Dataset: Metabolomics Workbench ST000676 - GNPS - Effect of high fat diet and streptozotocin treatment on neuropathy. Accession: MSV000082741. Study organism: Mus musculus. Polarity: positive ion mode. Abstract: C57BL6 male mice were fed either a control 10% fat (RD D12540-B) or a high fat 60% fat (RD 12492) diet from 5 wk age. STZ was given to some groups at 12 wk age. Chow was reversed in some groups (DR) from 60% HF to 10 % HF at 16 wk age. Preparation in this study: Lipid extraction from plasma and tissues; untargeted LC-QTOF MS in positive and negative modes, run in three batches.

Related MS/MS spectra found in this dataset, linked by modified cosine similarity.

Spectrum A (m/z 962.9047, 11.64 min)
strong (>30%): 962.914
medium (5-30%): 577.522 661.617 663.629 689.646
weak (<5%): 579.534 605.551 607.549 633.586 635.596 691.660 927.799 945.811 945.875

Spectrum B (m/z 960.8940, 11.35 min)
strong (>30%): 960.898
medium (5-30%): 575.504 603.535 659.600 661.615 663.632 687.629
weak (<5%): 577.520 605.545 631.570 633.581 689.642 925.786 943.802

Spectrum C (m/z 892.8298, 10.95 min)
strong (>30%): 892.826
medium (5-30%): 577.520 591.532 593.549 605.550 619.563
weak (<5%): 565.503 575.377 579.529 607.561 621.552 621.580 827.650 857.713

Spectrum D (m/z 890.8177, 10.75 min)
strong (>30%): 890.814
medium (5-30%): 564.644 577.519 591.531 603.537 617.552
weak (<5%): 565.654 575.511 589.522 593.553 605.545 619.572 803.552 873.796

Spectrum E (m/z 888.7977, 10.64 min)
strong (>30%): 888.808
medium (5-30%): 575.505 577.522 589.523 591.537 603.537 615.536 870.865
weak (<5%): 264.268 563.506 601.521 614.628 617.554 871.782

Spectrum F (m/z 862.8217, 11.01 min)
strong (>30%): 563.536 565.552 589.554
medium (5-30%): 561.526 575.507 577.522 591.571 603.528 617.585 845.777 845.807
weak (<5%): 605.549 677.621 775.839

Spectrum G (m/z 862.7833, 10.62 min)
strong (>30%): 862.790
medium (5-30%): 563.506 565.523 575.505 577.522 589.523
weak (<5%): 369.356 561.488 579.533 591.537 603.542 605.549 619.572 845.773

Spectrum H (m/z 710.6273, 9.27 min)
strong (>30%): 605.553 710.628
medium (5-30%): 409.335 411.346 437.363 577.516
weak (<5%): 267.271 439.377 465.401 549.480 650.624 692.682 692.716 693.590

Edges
A = B +H2 (2.011)
B = G +C7H14 (98.111)
B = F +C6H10O (98.072)
B = E +C5H12 (72.096)
A = C +C5H10 (70.075)
A = H +C18H36 (252.277)
D = G +C2H4 (28.034)

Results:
B: [M+NH4]+ of TG 58:2, C61H114O6 (rule-based lipid annotation).
A: Ion formula probably C61H120NO6+.
G: The ion is C54H104NO6+. Class: Glycerolipids.
F: [M+NH4]+ of C55H104O5. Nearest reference: TG O-52:2; the fit is partial.
E: Ion formula probably C56H106NO6+.
C: Main product ions: 593.549 C38H73O4+, 591.532 C38H71O4+. Level 3: TG 53:1 | C56H106O6 | [M+NH4]+. Only the total of carbons and double bonds is known.
H: The ion is C43H84NO6+. Class: Glycerolipids.
D: The ion is C56H108NO6+.
